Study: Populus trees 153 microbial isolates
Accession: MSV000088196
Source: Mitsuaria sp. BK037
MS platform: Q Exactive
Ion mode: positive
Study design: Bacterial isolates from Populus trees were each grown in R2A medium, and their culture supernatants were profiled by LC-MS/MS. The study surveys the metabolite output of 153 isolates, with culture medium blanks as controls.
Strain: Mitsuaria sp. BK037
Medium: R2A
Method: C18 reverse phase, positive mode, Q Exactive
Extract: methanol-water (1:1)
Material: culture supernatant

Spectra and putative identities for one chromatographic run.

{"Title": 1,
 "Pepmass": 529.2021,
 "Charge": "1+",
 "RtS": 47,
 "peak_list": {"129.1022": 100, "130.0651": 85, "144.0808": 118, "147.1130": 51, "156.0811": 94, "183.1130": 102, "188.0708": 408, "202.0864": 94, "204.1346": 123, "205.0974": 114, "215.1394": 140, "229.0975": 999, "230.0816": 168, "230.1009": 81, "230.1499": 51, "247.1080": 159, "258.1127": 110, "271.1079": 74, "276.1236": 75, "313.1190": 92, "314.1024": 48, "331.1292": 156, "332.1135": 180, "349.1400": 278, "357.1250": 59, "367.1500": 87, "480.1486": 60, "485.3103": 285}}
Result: Likely formula C23H32N2O12 ([M+H]+, ion C23H33N2O12+).
Annotated peaks: 129.1022 C6H13N2O+ | 130.0651 C9H8N+ | 144.0808 C10H10N+ | 147.1130 C6H15N2O2+ | 156.0811 C11H10N+ | 183.1130 C9H15N2O2+ | 188.0708 C11H10NO2+ | 202.0864 C12H12NO2+ | 205.0974 C11H13N2O2+ | 215.1394 C10H19N2O3+ | 229.0975 C13H13N2O2+ | 230.0816 C13H12NO3+ | 247.1080 C13H15N2O3+ | 258.1127 C15H16NO3+ | 271.1079 C15H15N2O3+ | 276.1236 C15H18NO4+ | 331.1292 C17H19N2O5+ | 332.1135 C17H18NO6+ | 349.1400 C17H21N2O6+ | 367.1500 C17H23N2O7+ | 480.1486 C22H26NO11+

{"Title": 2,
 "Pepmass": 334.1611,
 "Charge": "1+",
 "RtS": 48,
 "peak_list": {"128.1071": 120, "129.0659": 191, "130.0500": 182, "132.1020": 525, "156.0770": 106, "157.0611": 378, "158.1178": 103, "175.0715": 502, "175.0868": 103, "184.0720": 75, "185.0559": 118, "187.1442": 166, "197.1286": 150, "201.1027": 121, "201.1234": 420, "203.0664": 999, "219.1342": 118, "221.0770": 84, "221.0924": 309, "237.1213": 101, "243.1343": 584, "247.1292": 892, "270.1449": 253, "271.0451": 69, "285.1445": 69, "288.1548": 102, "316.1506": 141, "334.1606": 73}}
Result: Likely formula C13H23N3O7 ([M+H]+, ion C13H24N3O7+).
Annotated peaks: 128.1071 C7H14NO+ | 129.0659 C5H9N2O2+ | 130.0500 C5H8NO3+ | 132.1020 C6H14NO2+ | 156.0770 C6H10N3O2+ | 157.0611 C6H9N2O3+ | 158.1178 C8H16NO2+ | 175.0715 C6H11N2O4+ | 175.0868 C10H11N2O+ | 184.0720 C7H10N3O3+ | 185.0559 C7H9N2O4+ | 187.1442 C9H19N2O2+ | 197.1286 C10H17N2O2+ | 201.1027 C12H13N2O+ | 201.1234 C9H17N2O3+ | 203.0664 C7H11N2O5+ | 219.1342 C9H19N2O4+ | 221.0770 C7H13N2O6+ | 221.0924 C11H13N2O3+ | 243.1343 C11H19N2O4+ | 247.1292 C10H19N2O5+ | 270.1449 C12H20N3O4+ | 288.1548 C12H22N3O5+ | 316.1506 C13H22N3O6+ | 334.1606 precursor

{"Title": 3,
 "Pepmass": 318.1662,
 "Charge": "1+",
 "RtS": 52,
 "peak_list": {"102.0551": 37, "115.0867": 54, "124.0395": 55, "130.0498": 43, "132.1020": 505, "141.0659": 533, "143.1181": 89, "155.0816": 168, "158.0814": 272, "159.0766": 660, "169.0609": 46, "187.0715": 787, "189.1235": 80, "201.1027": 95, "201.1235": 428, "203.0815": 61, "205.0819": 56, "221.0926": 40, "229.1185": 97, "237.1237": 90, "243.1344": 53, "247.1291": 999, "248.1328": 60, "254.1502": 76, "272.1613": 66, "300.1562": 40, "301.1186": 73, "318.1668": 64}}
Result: Likely formula C13H23N3O6 ([M+H]+, ion C13H24N3O6+).
Annotated peaks: 115.0867 C5H11N2O+ | 124.0395 C6H6NO2+ | 130.0498 C5H8NO3+ | 132.1020 C6H14NO2+ | 141.0659 C6H9N2O2+ | 143.1181 C7H15N2O+ | 155.0816 C7H11N2O2+ | 158.0814 C7H12NO3+ | 159.0766 C6H11N2O3+ | 169.0609 C7H9N2O3+ | 187.0715 C7H11N2O4+ | 189.1235 C8H17N2O3+ | 201.1027 C12H13N2O+ | 201.1235 C9H17N2O3+ | 203.0815 C11H11N2O2+ | 205.0819 C7H13N2O5+ | 221.0926 C11H13N2O3+ | 229.1185 C10H17N2O4+ | 237.1237 C12H17N2O3+ | 243.1344 C11H19N2O4+ | 247.1291 C10H19N2O5+ | 254.1502 C12H20N3O3+ | 272.1613 C12H22N3O4+ | 318.1668 precursor

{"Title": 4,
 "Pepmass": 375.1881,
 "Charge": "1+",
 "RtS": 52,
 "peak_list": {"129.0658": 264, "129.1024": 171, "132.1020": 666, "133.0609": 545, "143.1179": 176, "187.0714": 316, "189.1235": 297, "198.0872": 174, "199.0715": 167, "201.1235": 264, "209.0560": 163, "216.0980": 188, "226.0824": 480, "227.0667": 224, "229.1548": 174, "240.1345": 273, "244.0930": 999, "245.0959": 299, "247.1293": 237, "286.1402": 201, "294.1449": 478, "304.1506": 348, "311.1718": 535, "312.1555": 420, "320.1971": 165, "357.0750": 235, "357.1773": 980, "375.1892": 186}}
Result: Likely formula C15H26N4O7 ([M+H]+, ion C15H27N4O7+).
Annotated peaks: 129.0658 C5H9N2O2+ | 129.1024 C6H13N2O+ | 132.1020 C6H14NO2+ | 133.0609 C4H9N2O3+ | 143.1179 C7H15N2O+ | 187.0714 C7H11N2O4+ | 189.1235 C8H17N2O3+ | 198.0872 C8H12N3O3+ | 199.0715 C8H11N2O4+ | 201.1235 C9H17N2O3+ | 216.0980 C8H14N3O4+ | 226.0824 C9H12N3O4+ | 227.0667 C9H11N2O5+ | 229.1548 C11H21N2O3+ | 240.1345 C11H18N3O3+ | 244.0930 C9H14N3O5+ | 247.1293 C10H19N2O5+ | 286.1402 C12H20N3O5+ | 294.1449 C14H20N3O4+ | 304.1506 C12H22N3O6+ | 311.1718 C14H23N4O4+ | 312.1555 C14H22N3O5+ | 357.1773 C15H25N4O6+ | 375.1892 precursor

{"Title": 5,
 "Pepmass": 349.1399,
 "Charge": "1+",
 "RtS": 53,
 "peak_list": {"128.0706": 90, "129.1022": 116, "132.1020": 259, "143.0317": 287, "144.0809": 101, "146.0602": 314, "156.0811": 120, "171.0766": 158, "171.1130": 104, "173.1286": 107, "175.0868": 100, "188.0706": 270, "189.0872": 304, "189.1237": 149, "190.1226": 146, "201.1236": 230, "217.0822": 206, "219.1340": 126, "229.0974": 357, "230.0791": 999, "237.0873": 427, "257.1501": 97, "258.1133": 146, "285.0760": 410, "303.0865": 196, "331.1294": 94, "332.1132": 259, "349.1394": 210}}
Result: Composition C17H21N2O6+; not identified further.
Annotated peaks: 128.0706 C6H10NO2+ | 129.1022 C6H13N2O+ | 132.1020 C6H14NO2+ | 144.0809 C10H10N+ | 146.0602 C9H8NO+ | 156.0811 C11H10N+ | 171.0766 C7H11N2O3+ | 171.1130 C8H15N2O2+ | 175.0868 C10H11N2O+ | 188.0706 C11H10NO2+ | 189.0872 C7H13N2O4+ | 190.1226 C12H16NO+ | 201.1236 C9H17N2O3+ | 217.0822 C8H13N2O5+ | 229.0974 C13H13N2O2+ | 230.0791 C10H14O6+• | 237.0873 C11H13N2O4+ | 258.1133 C15H16NO3+ | 285.0760 C16H13O5+ | 303.0865 C16H15O6+ | 331.1294 C17H19N2O5+ | 332.1132 C17H18NO6+ | 349.1394 precursor

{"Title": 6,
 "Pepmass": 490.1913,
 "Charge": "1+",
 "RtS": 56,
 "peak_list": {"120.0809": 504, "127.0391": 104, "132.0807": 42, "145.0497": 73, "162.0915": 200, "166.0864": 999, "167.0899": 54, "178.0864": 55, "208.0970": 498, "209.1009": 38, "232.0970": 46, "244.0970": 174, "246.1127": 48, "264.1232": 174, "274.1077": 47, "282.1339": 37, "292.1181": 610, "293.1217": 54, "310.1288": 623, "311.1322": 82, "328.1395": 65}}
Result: Likely formula C21H31NO12 ([M+H]+, ion C21H32NO12+). Class: Carboxylic acids and derivatives.
Annotated peaks: 120.0809 C8H10N+ | 127.0391 C6H7O3+ | 132.0807 C9H10N+ | 145.0497 C6H9O4+ | 162.0915 C10H12NO+ | 166.0864 C9H12NO2+ | 178.0864 C10H12NO2+ | 208.0970 C11H14NO3+ | 232.0970 C13H14NO3+ | 244.0970 C14H14NO3+ | 246.1127 C14H16NO3+ | 264.1232 C14H18NO4+ | 292.1181 C15H18NO5+ | 310.1288 C15H20NO6+ | 328.1395 C15H22NO7+
Candidates for C21H31NO12 [M+H]+, with the chance of each: O=C(O)C(Cc1ccccc1)NCC1(O)OCC(O)C(OC2OC(CO)C(O)C(O)C2O)C1O, p=0.09 | O=C(O)C(Cc1ccccc1)NC1OC(CO)C(OC2OC(CO)C(O)C(O)C2O)C(O)C1O, p=0.03 | not listed, p=0.88

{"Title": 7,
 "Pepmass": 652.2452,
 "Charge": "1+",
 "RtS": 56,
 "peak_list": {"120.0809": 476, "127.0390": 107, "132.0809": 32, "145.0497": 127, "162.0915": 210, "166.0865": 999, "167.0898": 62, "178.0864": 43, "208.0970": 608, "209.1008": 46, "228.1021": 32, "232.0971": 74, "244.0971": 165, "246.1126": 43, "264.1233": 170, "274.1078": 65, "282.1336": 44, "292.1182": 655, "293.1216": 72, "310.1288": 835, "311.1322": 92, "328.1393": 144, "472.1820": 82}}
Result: Likely formula C27H41NO17 ([M+H]+, ion C27H42NO17+).
Annotated peaks: 120.0809 C8H10N+ | 127.0390 C6H7O3+ | 145.0497 C6H9O4+ | 162.0915 C10H12NO+ | 166.0865 C9H12NO2+ | 178.0864 C10H12NO2+ | 208.0970 C11H14NO3+ | 232.0971 C13H14NO3+ | 244.0971 C14H14NO3+ | 246.1126 C14H16NO3+ | 264.1233 C14H18NO4+ | 274.1078 C15H16NO4+ | 282.1336 C14H20NO5+ | 292.1182 C15H18NO5+ | 310.1288 C15H20NO6+ | 328.1393 C15H22NO7+ | 472.1820 C21H30NO11+

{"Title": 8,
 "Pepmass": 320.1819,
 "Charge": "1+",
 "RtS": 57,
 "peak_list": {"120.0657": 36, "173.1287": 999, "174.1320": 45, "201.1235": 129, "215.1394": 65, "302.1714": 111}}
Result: Likely formula C13H25N3O6 ([M+H]+, ion C13H26N3O6+).
Annotated peaks: 173.1287 C8H17N2O2+ | 201.1235 C9H17N2O3+ | 215.1394 C10H19N2O3+ | 302.1714 C13H24N3O5+
Candidates for C13H25N3O6 [M+H]+, with the chance of each: Ser-Leu-Thr, CC(C)CC(NC(=O)C(N)CO)C(=O)NC(C(=O)O)C(C)O, p=0.06 | Ser-Ile-Thr, CCC(C)C(NC(=O)C(N)CO)C(=O)NC(C(=O)O)C(C)O, p=0.04 | not listed, p=0.90

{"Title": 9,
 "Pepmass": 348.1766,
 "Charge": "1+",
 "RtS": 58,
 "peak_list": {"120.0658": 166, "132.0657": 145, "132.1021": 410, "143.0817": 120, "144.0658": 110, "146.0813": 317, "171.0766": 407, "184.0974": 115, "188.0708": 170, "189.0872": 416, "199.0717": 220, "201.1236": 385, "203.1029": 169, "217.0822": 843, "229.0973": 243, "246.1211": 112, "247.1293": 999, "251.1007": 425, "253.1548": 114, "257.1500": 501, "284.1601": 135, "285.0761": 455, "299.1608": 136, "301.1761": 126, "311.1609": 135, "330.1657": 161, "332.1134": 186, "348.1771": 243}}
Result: Likely formula C14H25N3O7 ([M+H]+, ion C14H26N3O7+).
Annotated peaks: 120.0658 C4H10NO3+ | 132.0657 C5H10NO3+ | 132.1021 C6H14NO2+ | 143.0817 C6H11N2O2+ | 144.0658 C6H10NO3+ | 146.0813 C6H12NO3+ | 171.0766 C7H11N2O3+ | 184.0974 C9H14NO3+ | 188.0708 C11H10NO2+ | 189.0872 C7H13N2O4+ | 199.0717 C8H11N2O4+ | 201.1236 C9H17N2O3+ | 203.1029 C8H15N2O4+ | 217.0822 C8H13N2O5+ | 229.0973 C13H13N2O2+ | 247.1293 C10H19N2O5+ | 253.1548 C13H21N2O3+ | 257.1500 C12H21N2O4+ | 284.1601 C13H22N3O4+ | 330.1657 C14H24N3O6+ | 348.1771 precursor
Candidates for C14H25N3O7 [M+H]+, with the chance of each: Thr-Asp-Leu, CC(C)CC(NC(=O)C(CC(=O)O)NC(=O)C(N)C(C)O)C(=O)O, p=0.07 | Thr-Asp-Ile, CCC(C)C(NC(=O)C(CC(=O)O)NC(=O)C(N)C(C)O)C(=O)O, p=0.06 | not listed, p=0.87

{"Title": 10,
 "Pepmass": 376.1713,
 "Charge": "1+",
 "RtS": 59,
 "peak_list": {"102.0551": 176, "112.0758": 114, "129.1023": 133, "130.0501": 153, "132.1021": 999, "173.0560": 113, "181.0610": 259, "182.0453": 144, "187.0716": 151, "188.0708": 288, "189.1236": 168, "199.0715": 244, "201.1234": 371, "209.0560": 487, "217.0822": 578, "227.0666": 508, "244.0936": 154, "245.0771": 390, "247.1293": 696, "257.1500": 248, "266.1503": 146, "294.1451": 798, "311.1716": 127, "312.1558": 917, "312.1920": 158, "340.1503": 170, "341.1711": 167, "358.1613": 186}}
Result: Likely formula C15H25N3O8 ([M+H]+, ion C15H26N3O8+). Class: Polypeptides.
Annotated peaks: 102.0551 C4H8NO2+ | 112.0758 C6H10NO+ | 129.1023 C6H13N2O+ | 130.0501 C5H8NO3+ | 132.1021 C6H14NO2+ | 173.0560 C6H9N2O4+ | 181.0610 C8H9N2O3+ | 182.0453 C8H8NO4+ | 187.0716 C7H11N2O4+ | 188.0708 C11H10NO2+ | 189.1236 C8H17N2O3+ | 199.0715 C8H11N2O4+ | 201.1234 C9H17N2O3+ | 217.0822 C8H13N2O5+ | 227.0666 C9H11N2O5+ | 244.0936 C9H14N3O5+ | 245.0771 C9H13N2O6+ | 247.1293 C10H19N2O5+ | 257.1500 C12H21N2O4+ | 266.1503 C13H20N3O3+ | 294.1451 C14H20N3O4+ | 312.1558 C14H22N3O5+ | 340.1503 C15H22N3O6+ | 358.1613 C15H24N3O7+

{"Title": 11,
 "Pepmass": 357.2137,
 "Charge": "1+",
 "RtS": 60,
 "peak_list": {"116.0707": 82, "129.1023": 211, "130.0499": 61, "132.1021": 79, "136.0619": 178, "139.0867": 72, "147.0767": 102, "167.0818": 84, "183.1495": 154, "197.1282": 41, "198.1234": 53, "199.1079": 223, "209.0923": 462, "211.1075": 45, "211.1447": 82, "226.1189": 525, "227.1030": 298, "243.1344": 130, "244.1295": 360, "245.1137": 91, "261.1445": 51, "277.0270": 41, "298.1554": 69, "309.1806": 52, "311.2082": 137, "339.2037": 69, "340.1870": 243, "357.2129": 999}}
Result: Likely formula C16H28N4O5 ([M+H]+, ion C16H29N4O5+).
Annotated peaks: 116.0707 C5H10NO2+ | 129.1023 C6H13N2O+ | 130.0499 C5H8NO3+ | 132.1021 C6H14NO2+ | 139.0867 C7H11N2O+ | 147.0767 C5H11N2O3+ | 167.0818 C8H11N2O2+ | 183.1495 C10H19N2O+ | 197.1282 C10H17N2O2+ | 198.1234 C9H16N3O2+ | 199.1079 C9H15N2O3+ | 209.0923 C10H13N2O3+ | 211.1075 C10H15N2O3+ | 211.1447 C11H19N2O2+ | 226.1189 C10H16N3O3+ | 227.1030 C10H15N2O4+ | 243.1344 C11H19N2O4+ | 244.1295 C10H18N3O4+ | 245.1137 C10H17N2O5+ | 261.1445 C11H21N2O5+ | 311.2082 C15H27N4O3+ | 339.2037 C16H27N4O4+ | 340.1870 C16H26N3O5+ | 357.2129 precursor

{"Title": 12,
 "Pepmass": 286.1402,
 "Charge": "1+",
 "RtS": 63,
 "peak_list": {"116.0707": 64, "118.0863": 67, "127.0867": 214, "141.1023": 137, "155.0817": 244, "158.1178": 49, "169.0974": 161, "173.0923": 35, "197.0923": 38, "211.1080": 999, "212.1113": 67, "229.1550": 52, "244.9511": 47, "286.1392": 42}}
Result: Likely formula C12H19N3O5 ([M+H]+, ion C12H20N3O5+).
Annotated peaks: 116.0707 C5H10NO2+ | 118.0863 C5H12NO2+ | 127.0867 C6H11N2O+ | 141.1023 C7H13N2O+ | 155.0817 C7H11N2O2+ | 158.1178 C8H16NO2+ | 169.0974 C8H13N2O2+ | 211.1080 C10H15N2O3+ | 286.1392 precursor

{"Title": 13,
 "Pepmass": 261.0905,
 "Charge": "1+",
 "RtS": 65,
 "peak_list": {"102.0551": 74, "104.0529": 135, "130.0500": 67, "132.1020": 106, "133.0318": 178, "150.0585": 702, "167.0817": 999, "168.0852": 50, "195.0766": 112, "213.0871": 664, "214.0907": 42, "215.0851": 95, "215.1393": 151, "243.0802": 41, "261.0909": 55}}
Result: C10H16N2O4S, [M+H]+: PyroGlu-Met or an isomer (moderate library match). CSCCC(NC(=O)C1CCC(=O)N1)C(=O)O. (Carboxylic acids and derivatives).
Annotated peaks: 102.0551 C4H8NO2+ | 104.0529 C4H10NS+ | 130.0500 C5H8NO3+ | 132.1020 C6H14NO2+ | 133.0318 C5H9O2S+ | 150.0585 C5H12NO2S+ | 167.0817 C8H11N2O2+ | 195.0766 C9H11N2O3+ | 213.0871 C9H13N2O4+ | 215.0851 C9H15N2O2S+ | 243.0802 C10H15N2O3S+ | 261.0909 precursor

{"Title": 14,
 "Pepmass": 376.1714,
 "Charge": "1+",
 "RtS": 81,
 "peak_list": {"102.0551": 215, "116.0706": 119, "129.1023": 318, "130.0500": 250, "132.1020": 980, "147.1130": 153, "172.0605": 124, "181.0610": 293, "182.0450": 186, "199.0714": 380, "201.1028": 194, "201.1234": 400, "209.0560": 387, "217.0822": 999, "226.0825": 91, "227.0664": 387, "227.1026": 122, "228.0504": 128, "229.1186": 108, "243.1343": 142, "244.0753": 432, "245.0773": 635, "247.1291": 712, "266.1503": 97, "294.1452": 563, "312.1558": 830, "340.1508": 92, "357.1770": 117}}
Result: Likely formula C15H25N3O8 ([M+H]+, ion C15H26N3O8+).
Annotated peaks: 102.0551 C4H8NO2+ | 116.0706 C5H10NO2+ | 129.1023 C6H13N2O+ | 130.0500 C5H8NO3+ | 132.1020 C6H14NO2+ | 147.1130 C6H15N2O2+ | 172.0605 C7H10NO4+ | 181.0610 C8H9N2O3+ | 182.0450 C8H8NO4+ | 199.0714 C8H11N2O4+ | 201.1028 C12H13N2O+ | 201.1234 C9H17N2O3+ | 217.0822 C8H13N2O5+ | 226.0825 C9H12N3O4+ | 227.0664 C9H11N2O5+ | 227.1026 C10H15N2O4+ | 228.0504 C9H10NO6+ | 229.1186 C10H17N2O4+ | 243.1343 C11H19N2O4+ | 245.0773 C9H13N2O6+ | 247.1291 C10H19N2O5+ | 266.1503 C13H20N3O3+ | 294.1452 C14H20N3O4+ | 312.1558 C14H22N3O5+ | 340.1508 C15H22N3O6+

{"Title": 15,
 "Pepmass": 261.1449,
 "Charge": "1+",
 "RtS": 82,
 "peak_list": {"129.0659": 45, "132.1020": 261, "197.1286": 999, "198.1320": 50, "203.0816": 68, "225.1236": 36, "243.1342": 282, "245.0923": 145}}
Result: Likely formula C11H20N2O5 ([M+H]+, ion C11H21N2O5+). Class: Carboxylic acids and derivatives.
Annotated peaks: 129.0659 C5H9N2O2+ | 132.1020 C6H14NO2+ | 197.1286 C10H17N2O2+ | 243.1342 C11H19N2O4+
Candidates for C11H20N2O5 [M+H]+, with the chance of each: Glu-Leu, CC(C)CC(NC(=O)C(N)CCC(=O)O)C(=O)O, p=0.34 | glutamylisoleucine, CCC(C)C(NC(=O)C(N)CCC(=O)O)C(=O)O, p=0.05 | not listed, p=0.61

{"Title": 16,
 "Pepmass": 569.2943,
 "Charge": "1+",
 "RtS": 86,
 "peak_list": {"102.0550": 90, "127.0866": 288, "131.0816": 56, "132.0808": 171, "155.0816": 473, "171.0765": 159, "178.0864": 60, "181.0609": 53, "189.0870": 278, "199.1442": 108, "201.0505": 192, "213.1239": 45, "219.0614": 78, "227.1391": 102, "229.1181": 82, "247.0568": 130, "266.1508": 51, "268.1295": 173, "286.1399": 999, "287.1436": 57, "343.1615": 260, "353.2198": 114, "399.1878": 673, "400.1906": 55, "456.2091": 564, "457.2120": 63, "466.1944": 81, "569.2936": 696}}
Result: Likely formula C25H40N6O9 ([M+H]+, ion C25H41N6O9+).
Annotated peaks: 102.0550 C4H8NO2+ | 127.0866 C6H11N2O+ | 131.0816 C5H11N2O2+ | 132.0808 C9H10N+ | 155.0816 C7H11N2O2+ | 171.0765 C7H11N2O3+ | 178.0864 C10H12NO2+ | 181.0609 C8H9N2O3+ | 189.0870 C7H13N2O4+ | 199.1442 C10H19N2O2+ | 201.0505 C7H9N2O5+ | 213.1239 C10H17N2O3+ | 219.0614 C7H11N2O6+ | 227.1391 C11H19N2O3+ | 229.1181 C10H17N2O4+ | 266.1508 C13H20N3O3+ | 268.1295 C12H18N3O4+ | 286.1399 C12H20N3O5+ | 343.1615 C14H23N4O6+ | 399.1878 C17H27N4O7+ | 456.2091 C19H30N5O8+ | 466.1944 C20H28N5O8+ | 569.2936 precursor

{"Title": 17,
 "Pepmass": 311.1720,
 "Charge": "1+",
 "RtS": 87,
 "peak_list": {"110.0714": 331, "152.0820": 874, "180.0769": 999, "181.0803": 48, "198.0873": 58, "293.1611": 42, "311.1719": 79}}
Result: Likely formula C14H22N4O4 ([M+H]+, ion C14H23N4O4+). Class: Carboxylic acids and derivatives.
Annotated peaks: 110.0714 C5H8N3+ | 152.0820 C7H10N3O+ | 180.0769 C8H10N3O2+ | 198.0873 C8H12N3O3+ | 293.1611 C14H21N4O3+ | 311.1719 precursor
Candidates for C14H22N4O4 [M+H]+, with the chance of each: CC(=O)NC(Cc1cnc[nH]1)C(=O)NC(CC(C)C)C(=O)O (in silico), p=0.06 | CCC(C)C(NC(=O)C(Cc1cnc[nH]1)NC(C)=O)C(=O)O (in silico), p=0.05 | not listed, p=0.89

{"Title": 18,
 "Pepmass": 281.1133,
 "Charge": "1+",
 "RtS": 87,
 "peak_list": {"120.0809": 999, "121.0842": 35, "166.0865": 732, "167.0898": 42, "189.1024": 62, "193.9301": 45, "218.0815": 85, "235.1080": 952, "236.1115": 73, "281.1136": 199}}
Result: Tentative: Asp-Phe (C13H16N2O5, [M+H]+), NC(CC(=O)O)C(O)=NC(Cc1ccccc1)C(=O)O, or a close isomer. Belongs to Organic acids and derivatives / Carboxylic acids and derivatives.
Annotated peaks: 120.0809 C8H10N+ | 166.0865 C9H12NO2+ | 235.1080 C12H15N2O3+ | 281.1136 precursor

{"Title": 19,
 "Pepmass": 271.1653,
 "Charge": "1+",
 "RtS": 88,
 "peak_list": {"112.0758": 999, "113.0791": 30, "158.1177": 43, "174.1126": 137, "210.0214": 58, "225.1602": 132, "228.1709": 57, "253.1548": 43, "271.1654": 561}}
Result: Likely formula C13H22N2O4 ([M+H]+, ion C13H23N2O4+). Class: Carboxylic acids and derivatives.
Annotated peaks: 112.0758 C6H10NO+ | 158.1177 C8H16NO2+ | 174.1126 C8H16NO3+ | 225.1602 C12H21N2O2+ | 253.1548 C13H21N2O3+ | 271.1654 precursor

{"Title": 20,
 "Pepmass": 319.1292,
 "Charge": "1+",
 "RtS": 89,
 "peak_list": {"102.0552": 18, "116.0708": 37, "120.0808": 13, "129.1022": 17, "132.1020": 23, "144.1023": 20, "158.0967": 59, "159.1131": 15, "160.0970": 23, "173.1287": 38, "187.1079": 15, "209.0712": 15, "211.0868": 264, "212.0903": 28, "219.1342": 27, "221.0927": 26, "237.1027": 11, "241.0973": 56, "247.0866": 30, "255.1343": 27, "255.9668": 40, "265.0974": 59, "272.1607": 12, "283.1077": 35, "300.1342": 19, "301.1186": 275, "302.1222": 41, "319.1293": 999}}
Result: Ion formula probably C16H19N2O5+.
Annotated peaks: 102.0552 C4H8NO2+ | 116.0708 C5H10NO2+ | 120.0808 C8H10N+ | 129.1022 C6H13N2O+ | 132.1020 C6H14NO2+ | 144.1023 C7H14NO2+ | 158.0967 C11H12N+ | 160.0970 C7H14NO3+ | 187.1079 C8H15N2O3+ | 209.0712 C13H9N2O+ | 211.0868 C13H11N2O+ | 221.0927 C11H13N2O3+ | 237.1027 C15H13N2O+ | 241.0973 C14H13N2O2+ | 247.0866 C16H11N2O+ | 265.0974 C16H13N2O2+ | 283.1077 C16H15N2O3+ | 301.1186 C16H17N2O4+ | 319.1293 precursor
